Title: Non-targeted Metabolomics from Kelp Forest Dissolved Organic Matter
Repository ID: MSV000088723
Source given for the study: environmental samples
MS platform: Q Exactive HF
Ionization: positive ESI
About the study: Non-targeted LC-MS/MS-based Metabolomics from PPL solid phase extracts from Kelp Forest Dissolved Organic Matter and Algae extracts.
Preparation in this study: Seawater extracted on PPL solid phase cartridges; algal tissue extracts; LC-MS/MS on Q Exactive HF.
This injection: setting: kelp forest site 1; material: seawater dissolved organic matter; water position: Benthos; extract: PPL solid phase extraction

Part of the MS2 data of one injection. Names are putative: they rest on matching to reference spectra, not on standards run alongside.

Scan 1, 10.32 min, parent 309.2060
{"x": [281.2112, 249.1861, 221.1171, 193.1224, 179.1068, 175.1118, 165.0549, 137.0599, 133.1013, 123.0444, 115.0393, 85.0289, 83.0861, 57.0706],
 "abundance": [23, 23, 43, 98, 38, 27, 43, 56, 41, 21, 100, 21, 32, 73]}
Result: Ion formula C18H29O4+; adduct and structure open.
Assigned peaks: 57.0706 C4H9+; 83.0861 C6H11+; 85.0289 C4H5O2+; 115.0393 C5H7O3+; 123.0444 C7H7O2+; 133.1013 C10H13+; 137.0599 C8H9O2+; 165.0549 C9H9O3+; 175.1118 C12H15O+; 179.1068 C11H15O2+; 193.1224 C12H17O2+; 221.1171 C13H17O3+ (C5H12O lost); 249.1861 C16H25O2+ (C2H4O2 lost); 281.2112 C17H29O3+ (CO lost)

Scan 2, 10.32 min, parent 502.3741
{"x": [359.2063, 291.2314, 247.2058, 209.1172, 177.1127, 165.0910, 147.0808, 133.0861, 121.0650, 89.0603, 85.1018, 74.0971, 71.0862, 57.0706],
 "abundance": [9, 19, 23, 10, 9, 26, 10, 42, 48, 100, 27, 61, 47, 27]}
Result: Ion formula C27H52NO7+; adduct and structure open. Class: Benzene and substituted derivatives.
Assigned peaks: 57.0706 C4H9+; 71.0862 C5H11+; 85.1018 C6H13+; 121.0650 C8H9O+; 147.0808 C10H11O+; 165.0910 C10H13O2+; 209.1172 C12H17O3+; 247.2058 C17H27O+; 359.2063 C18H31O7+

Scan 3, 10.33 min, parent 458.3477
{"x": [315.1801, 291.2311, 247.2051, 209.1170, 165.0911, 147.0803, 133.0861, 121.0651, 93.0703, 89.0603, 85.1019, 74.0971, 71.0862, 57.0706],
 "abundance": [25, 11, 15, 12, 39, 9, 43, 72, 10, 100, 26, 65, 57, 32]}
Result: Ion formula C25H48NO6+; adduct and structure open. Class: Benzene and substituted derivatives.
Assigned peaks: 57.0706 C4H9+; 71.0862 C5H11+; 85.1019 C6H13+; 93.0703 C7H9+; 121.0651 C8H9O+; 147.0803 C10H11O+; 165.0911 C10H13O2+; 209.1170 C12H17O3+; 315.1801 C16H27O6+

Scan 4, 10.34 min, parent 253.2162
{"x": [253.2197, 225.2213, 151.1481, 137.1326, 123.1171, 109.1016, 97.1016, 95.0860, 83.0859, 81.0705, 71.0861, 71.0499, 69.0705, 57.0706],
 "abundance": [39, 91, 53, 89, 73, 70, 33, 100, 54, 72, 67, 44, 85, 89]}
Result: Ion formula C16H29O2+; adduct and structure open. Class: Fatty Acyls.
Assigned peaks: 57.0706 C4H9+; 69.0705 C5H9+; 71.0499 C4H7O+; 71.0861 C5H11+; 81.0705 C6H9+; 83.0859 C6H11+; 95.0860 C7H11+; 97.1016 C7H13+; 109.1016 C8H13+; 123.1171 C9H15+; 137.1326 C10H17+; 151.1481 C11H19+; 225.2213 C15H29O+ (CO lost); 253.2197 precursor

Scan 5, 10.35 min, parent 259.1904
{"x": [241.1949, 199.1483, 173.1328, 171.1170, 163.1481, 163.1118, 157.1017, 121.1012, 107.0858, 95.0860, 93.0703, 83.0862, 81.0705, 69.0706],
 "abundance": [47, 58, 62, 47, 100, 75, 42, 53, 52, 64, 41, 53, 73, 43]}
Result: Ion C14H27O4+, likely [M+H]+ of C14H26O4; structure open.
Assigned peaks: 69.0706 C5H9+; 81.0705 C6H9+; 83.0862 C6H11+; 93.0703 C7H9+; 95.0860 C7H11+; 107.0858 C8H11+; 121.1012 C9H13+; 157.1017 C12H13+; 163.1118 C11H15O+ (C3H12O3 lost); 163.1481 C12H19+ (C2H8O4 lost); 171.1170 C13H15+ (CH12O4 lost); 173.1328 C13H17+ (CH10O4 lost)
Possible structures for C14H26O4 [M+H]+ (probability): 12-acetyloxydodecanoic acid, CC(=O)OCCCCCCCCCCCC(=O)O, p=0.21; something else, p=0.79

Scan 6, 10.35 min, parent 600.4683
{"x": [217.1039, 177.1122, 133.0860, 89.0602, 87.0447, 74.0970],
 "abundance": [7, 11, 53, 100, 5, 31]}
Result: Ion formula C30H66NO10+; adduct and structure open. Class: Organooxygen compounds.
Assigned peaks: 87.0447 C4H7O2+; 89.0602 C4H9O2+; 133.0860 C6H13O3+; 177.1122 C8H17O4+

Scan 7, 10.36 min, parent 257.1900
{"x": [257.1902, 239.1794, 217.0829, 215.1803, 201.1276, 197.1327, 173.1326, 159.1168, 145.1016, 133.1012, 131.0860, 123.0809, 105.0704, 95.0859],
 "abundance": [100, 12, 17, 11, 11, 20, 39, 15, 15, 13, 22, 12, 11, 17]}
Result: Ion formula C18H25O+; adduct and structure open.
Assigned peaks: 95.0859 C7H11+; 105.0704 C8H9+; 123.0809 C8H11O+; 131.0860 C10H11+; 133.1012 C10H13+; 145.1016 C11H13+; 159.1168 C12H15+ (C6H10O lost); 173.1326 C13H17+ (C5H8O lost); 197.1327 C15H17+ (C3H8O lost); 201.1276 C14H17O+ (C4H8 lost); 215.1803 C16H23+ (C2H2O lost); 239.1794 C18H23+ (H2O lost); 257.1902 precursor

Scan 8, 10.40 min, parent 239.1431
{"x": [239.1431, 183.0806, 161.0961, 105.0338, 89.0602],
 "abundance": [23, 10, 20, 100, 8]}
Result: Ion formula C17H19O+; adduct and structure open. Class: Benzene and substituted derivatives.
Assigned peaks: 105.0338 C7H5O+; 161.0961 C11H13O+ (C6H6 lost); 183.0806 C13H11O+ (C4H8 lost); 239.1431 precursor

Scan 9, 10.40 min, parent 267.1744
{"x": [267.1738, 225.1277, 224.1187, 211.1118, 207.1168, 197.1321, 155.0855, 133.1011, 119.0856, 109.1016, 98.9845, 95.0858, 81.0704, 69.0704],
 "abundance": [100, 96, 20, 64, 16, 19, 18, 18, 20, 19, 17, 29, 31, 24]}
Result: Ion formula C19H23O+; adduct and structure open.
Assigned peaks: 69.0704 C5H9+; 81.0704 C6H9+; 95.0858 C7H11+; 109.1016 C8H13+; 119.0856 C9H11+; 133.1011 C10H13+; 155.0855 C12H11+; 197.1321 C15H17+ (C4H6O lost); 207.1168 C16H15+ (C3H8O lost); 211.1118 C15H15O+ (C4H8 lost); 225.1277 C16H17O+ (C3H6 lost); 267.1738 precursor

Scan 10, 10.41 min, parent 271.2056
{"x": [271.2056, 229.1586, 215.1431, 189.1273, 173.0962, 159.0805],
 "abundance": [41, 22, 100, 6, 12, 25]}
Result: Ion formula C19H27O+; adduct and structure open.
Assigned peaks: 159.0805 C11H11O+; 173.0962 C12H13O+ (C7H14 lost); 189.1273 C13H17O+ (C6H10 lost); 215.1431 C15H19O+ (C4H8 lost); 229.1586 C16H21O+ (C3H6 lost); 271.2056 precursor

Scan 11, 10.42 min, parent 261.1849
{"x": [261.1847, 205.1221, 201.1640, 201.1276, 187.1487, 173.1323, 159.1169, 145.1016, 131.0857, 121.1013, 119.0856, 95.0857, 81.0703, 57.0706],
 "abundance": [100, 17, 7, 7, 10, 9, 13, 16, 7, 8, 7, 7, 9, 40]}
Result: Ion formula C17H25O2+; adduct and structure open.
Assigned peaks: 57.0706 C4H9+; 81.0703 C6H9+; 95.0857 C7H11+; 119.0856 C9H11+; 121.1013 C9H13+; 131.0857 C10H11+; 145.1016 C11H13+; 159.1169 C12H15+; 173.1323 C13H17+ (C4H8O2 lost); 187.1487 C14H19+ (C3H6O2 lost); 201.1276 C14H17O+ (C3H8O lost); 201.1640 C15H21+ (C2H4O2 lost); 205.1221 C13H17O2+ (C4H8 lost); 261.1847 precursor

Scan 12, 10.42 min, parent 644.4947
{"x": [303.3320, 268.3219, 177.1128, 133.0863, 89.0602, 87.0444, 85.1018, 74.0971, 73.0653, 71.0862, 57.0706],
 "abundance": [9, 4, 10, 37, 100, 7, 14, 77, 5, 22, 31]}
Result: Ion formula C32H70NO11+; adduct and structure open. Class: Organooxygen compounds.
Assigned peaks: 57.0706 C4H9+; 71.0862 C5H11+; 73.0653 C4H9O+; 85.1018 C6H13+; 87.0444 C4H7O2+; 89.0602 C4H9O2+; 133.0863 C6H13O3+; 177.1128 C8H17O4+

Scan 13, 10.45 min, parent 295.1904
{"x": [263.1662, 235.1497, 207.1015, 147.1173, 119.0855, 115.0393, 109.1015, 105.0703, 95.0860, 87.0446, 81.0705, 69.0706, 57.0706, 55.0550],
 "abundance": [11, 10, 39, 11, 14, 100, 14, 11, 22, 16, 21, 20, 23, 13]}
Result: Ion formula C17H27O4+; adduct and structure open.
Assigned peaks: 55.0550 C4H7+; 57.0706 C4H9+; 69.0706 C5H9+; 81.0705 C6H9+; 87.0446 C4H7O2+; 95.0860 C7H11+; 105.0703 C8H9+; 109.1015 C8H13+; 115.0393 C5H7O3+; 119.0855 C9H11+; 147.1173 C11H15+; 207.1015 C12H15O3+ (C5H12O lost)

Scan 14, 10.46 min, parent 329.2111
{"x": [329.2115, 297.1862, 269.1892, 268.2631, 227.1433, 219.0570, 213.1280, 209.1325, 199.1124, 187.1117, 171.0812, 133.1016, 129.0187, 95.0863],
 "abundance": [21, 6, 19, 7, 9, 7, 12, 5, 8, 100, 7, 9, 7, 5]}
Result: Ion formula C21H29O3+; adduct and structure open.
Assigned peaks: 95.0863 C7H11+; 133.1016 C10H13+; 171.0812 C12H11O+; 187.1117 C13H15O+; 199.1124 C14H15O+; 209.1325 C16H17+; 213.1280 C15H17O+; 227.1433 C16H19O+; 297.1862 C20H25O2+ (CH4O lost); 329.2115 precursor

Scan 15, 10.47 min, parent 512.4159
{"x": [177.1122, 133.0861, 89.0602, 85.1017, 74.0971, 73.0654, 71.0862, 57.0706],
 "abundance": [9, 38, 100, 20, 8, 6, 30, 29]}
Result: Ion formula C26H58NO8+; adduct and structure open.
Assigned peaks: 57.0706 C4H9+; 71.0862 C5H11+; 73.0654 C4H9O+; 85.1017 C6H13+; 89.0602 C4H9O2+; 133.0861 C6H13O3+; 177.1122 C8H17O4+

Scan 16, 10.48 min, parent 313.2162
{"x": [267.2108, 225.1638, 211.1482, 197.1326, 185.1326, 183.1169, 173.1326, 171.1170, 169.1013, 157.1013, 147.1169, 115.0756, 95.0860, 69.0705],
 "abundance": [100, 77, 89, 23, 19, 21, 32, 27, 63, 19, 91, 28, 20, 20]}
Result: Ion formula C21H29O2+; adduct and structure open.
Assigned peaks: 69.0705 C5H9+; 95.0860 C7H11+; 115.0756 C6H11O2+; 147.1169 C11H15+; 157.1013 C12H13+; 169.1013 C13H13+; 171.1170 C13H15+; 173.1326 C13H17+; 183.1169 C14H15+; 185.1326 C14H17+; 197.1326 C15H17+; 211.1482 C16H19+; 225.1638 C17H21+ (C4H8O2 lost); 267.2108 C20H27+ (CH2O2 lost)

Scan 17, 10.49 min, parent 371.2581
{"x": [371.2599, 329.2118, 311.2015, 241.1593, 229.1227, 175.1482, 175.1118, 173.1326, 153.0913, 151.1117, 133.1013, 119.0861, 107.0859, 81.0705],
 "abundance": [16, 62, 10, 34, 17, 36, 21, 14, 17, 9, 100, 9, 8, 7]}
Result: Ion formula C24H35O3+; adduct and structure open.
Assigned peaks: 81.0705 C6H9+; 107.0859 C8H11+; 119.0861 C9H11+; 133.1013 C10H13+; 151.1117 C10H15O+; 153.0913 C9H13O2+; 173.1326 C13H17+; 175.1118 C12H15O+; 175.1482 C13H19+; 229.1227 C15H17O2+; 241.1593 C17H21O+; 311.2015 C21H27O2+ (C3H8O lost); 329.2118 C21H29O3+ (C3H6 lost); 371.2599 precursor

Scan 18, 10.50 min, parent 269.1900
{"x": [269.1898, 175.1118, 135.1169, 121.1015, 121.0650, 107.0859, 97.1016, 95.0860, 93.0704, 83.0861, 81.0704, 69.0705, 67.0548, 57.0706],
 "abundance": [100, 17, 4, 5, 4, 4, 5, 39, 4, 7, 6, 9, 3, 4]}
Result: Ion formula C19H25O+; adduct and structure open. May be an in-source fragment of 14.
Assigned peaks: 57.0706 C4H9+; 67.0548 C5H7+; 69.0705 C5H9+; 81.0704 C6H9+; 83.0861 C6H11+; 93.0704 C7H9+; 95.0860 C7H11+; 97.1016 C7H13+; 107.0859 C8H11+; 121.0650 C8H9O+; 121.1015 C9H13+; 135.1169 C10H15+; 175.1118 C12H15O+ (C7H10 lost); 269.1898 precursor

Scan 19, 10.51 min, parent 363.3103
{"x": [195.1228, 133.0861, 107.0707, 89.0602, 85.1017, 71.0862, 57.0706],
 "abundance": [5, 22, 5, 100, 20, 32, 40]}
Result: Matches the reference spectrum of 3,6,9,12-Tetraoxatetracosan-1-ol. Formula C20H42O5, ion [M+H]+, structure CCCCCCCCCCCCOCCOCCOCCOCCO. Branching and double-bond position are not determined by this spectrum.
Assigned peaks: 57.0706 C4H9+; 71.0862 C5H11+; 85.1017 C6H13+; 107.0707 C4H11O3+; 195.1228 C8H19O5+

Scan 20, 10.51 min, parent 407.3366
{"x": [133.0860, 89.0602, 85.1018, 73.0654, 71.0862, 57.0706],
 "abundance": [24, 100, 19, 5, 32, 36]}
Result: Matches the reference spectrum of Laureth-5. Formula C22H46O6, ion [M+H]+, structure CCCCCCCCCCCCOCCOCCOCCOCCOCCO. Chain isomers are possible. Compound class: Organic oxygen compounds / Organooxygen compounds.
Assigned peaks: 57.0706 C4H9+; 71.0862 C5H11+; 73.0654 C4H9O+; 85.1018 C6H13+

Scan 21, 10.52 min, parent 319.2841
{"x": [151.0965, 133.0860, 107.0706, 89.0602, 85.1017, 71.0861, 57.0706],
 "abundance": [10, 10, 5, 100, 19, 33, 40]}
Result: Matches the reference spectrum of Triethylene Glycol Monododecyl Ether. Formula C18H38O4, ion [M+H]+, structure C(COCCOCCO)OCCCCCCCCCCCC. Branching and double-bond position are not determined by this spectrum.
Assigned peaks: 57.0706 C4H9+; 71.0861 C5H11+; 85.1017 C6H13+; 107.0706 C4H11O3+; 151.0965 C6H15O4+

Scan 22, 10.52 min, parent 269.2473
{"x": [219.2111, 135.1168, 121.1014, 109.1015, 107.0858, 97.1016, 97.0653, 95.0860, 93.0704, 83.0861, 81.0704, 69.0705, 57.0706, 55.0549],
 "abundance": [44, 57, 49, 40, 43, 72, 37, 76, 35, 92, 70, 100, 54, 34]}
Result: Ion formula C17H33O2+; adduct and structure open. Class: Fatty Acyls.
Assigned peaks: 55.0549 C4H7+; 57.0706 C4H9+; 69.0705 C5H9+; 81.0704 C6H9+; 83.0861 C6H11+; 93.0704 C7H9+; 95.0860 C7H11+; 97.0653 C6H9O+; 97.1016 C7H13+; 107.0858 C8H11+; 109.1015 C8H13+; 121.1014 C9H13+; 135.1168 C10H15+; 219.2111 C16H27+ (CH6O2 lost)
Possible structures for C17H34O3 [M+H-H2O]+ (probability): methyl 7-hydroxyhexadecanoate, CCCCCCCCCC(O)CCCCCC(=O)OC, p=0.07; methyl 10-hydroxyhexadecanoate, CCCCCCC(O)CCCCCCCCC(=O)OC, p=0.07; methyl 8-hydroxyhexadecanoate, CCCCCCCCC(O)CCCCCCC(=O)OC, p=0.06; methyl 6-hydroxyhexadecanoate, CCCCCCCCCCC(O)CCCCC(=O)OC, p=0.05; methyl 9-hydroxyhexadecanoate, CCCCCCCC(O)CCCCCCCC(=O)OC, p=0.03; something else, p=0.72

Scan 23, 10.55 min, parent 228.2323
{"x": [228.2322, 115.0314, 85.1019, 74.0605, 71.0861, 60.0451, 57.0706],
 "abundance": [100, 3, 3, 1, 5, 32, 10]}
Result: Ion C14H30NO+, likely [M+H]+ of C14H29NO; structure open.
Assigned peaks: 57.0706 C4H9+; 60.0451 C2H6NO+; 71.0861 C5H11+; 74.0605 C3H8NO+; 85.1019 C6H13+; 228.2322 precursor
Possible structures for C14H29NO [M+H]+ (probability): N-dodecylacetamide, CCCCCCCCCCCCNC(C)=O, p=0.48; something else, p=0.52

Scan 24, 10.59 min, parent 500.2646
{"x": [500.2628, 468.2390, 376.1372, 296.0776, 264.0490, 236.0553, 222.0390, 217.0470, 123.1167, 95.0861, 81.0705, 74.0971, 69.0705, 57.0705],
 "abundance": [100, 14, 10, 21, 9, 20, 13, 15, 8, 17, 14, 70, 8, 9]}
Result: Ion C28H38NO7+, likely [M+H]+ of C28H37NO7; structure open.
Assigned peaks: 57.0705 C4H9+; 69.0705 C5H9+; 74.0971 C4H12N+; 81.0705 C6H9+; 95.0861 C7H11+; 123.1167 C9H15+; 236.0553 C11H10NO5+; 296.0776 C13H14NO7+; 468.2390 C27H34NO6+ (CH4O lost); 500.2628 precursor

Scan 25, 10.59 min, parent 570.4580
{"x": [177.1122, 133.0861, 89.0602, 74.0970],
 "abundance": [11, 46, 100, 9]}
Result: Ion C29H64NO9+, likely [M+NH4]+ of C29H60O9; structure open. Class: Organooxygen compounds.
Assigned peaks: 89.0602 C4H9O2+; 133.0861 C6H13O3+; 177.1122 C8H17O4+
Possible structures for C29H60O9 [M+NH4]+ (probability): CCCCCCCCCCCC(C)OCCOCCOCCOCCOCCOCCOCCOCCO, p=0.26; CCCCCCCCCCCCCOCCOCCOCCOCCOCCOCCOCCOCCO, p=0.14; CCCCCCCCCCC(CC)OCCOCCOCCOCCOCCOCCOCCOCCO (in silico), p=0.04; CCCCCCC(CCCCCC)OCCOCCOCCOCCOCCOCCOCCOCCO (in silico), p=0.03; something else, p=0.53

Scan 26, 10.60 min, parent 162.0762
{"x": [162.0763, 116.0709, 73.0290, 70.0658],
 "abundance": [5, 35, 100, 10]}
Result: Ion formula C6H12NO4+; adduct and structure open.
Assigned peaks: 70.0658 C4H8N+ (C2H4O4 lost); 73.0290 C3H5O2+ (C3H7NO2 lost); 116.0709 C5H10NO2+ (CH2O2 lost); 162.0763 precursor

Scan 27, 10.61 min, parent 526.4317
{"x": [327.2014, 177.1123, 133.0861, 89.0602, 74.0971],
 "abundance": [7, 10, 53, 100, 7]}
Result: Ion C27H60NO8+, likely [M+NH4]+ of C27H56O8; structure open. Class: Organooxygen compounds.
Assigned peaks: 327.2014 C14H31O8+
Possible structures for C27H56O8 [M+NH4]+ (probability): CCCCCCCCCCCCCOCCOCCOCCOCCOCCOCCOCCO, p=0.19; CCCCCCCCCCCC(C)OCCOCCOCCOCCOCCOCCOCCO (in silico), p=0.10; something else, p=0.71

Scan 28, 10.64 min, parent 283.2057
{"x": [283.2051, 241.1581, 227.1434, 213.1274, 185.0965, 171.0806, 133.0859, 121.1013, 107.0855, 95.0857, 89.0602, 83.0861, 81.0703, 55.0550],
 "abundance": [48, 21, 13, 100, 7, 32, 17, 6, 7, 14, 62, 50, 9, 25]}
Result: Ion formula C20H27O+; adduct and structure open.
Assigned peaks: 55.0550 C4H7+; 81.0703 C6H9+; 83.0861 C6H11+; 95.0857 C7H11+; 107.0855 C8H11+; 121.1013 C9H13+; 171.0806 C12H11O+; 185.0965 C13H13O+ (C7H14 lost); 213.1274 C15H17O+ (C5H10 lost); 227.1434 C16H19O+ (C4H8 lost); 283.2051 precursor
Possible structures for C20H26O [M+H]+ (probability): CC(C)=CCCc1c(C)ccc2cc(C(C)C)c(O)cc12, p=0.08; 5,5,9-trimethyl-3-propan-2-yl-7,8-dihydro-6H-anthracen-2-ol, Cc1c2c(cc3cc(C(C)C)c(O)cc13)C(C)(C)CCC2, p=0.07; something else, p=0.85

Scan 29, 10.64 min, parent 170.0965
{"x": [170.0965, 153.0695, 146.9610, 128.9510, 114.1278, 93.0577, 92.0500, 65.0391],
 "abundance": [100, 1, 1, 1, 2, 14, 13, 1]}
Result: Ion formula C12H12N+; adduct and structure open. Class: Benzene and substituted derivatives.
Assigned peaks: 65.0391 C5H5+; 92.0500 C6H6N+ (C6H6 lost); 93.0577 C6H7N+•; 153.0695 C12H9+ (NH3 lost); 170.0965 precursor

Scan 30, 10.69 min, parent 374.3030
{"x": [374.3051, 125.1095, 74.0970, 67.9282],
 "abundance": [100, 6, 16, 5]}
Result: Ion formula C22H41NNaO2+; adduct and structure open. This ion alone may not settle the call.
Assigned peaks: 74.0970 C4H12N+; 374.3051 precursor
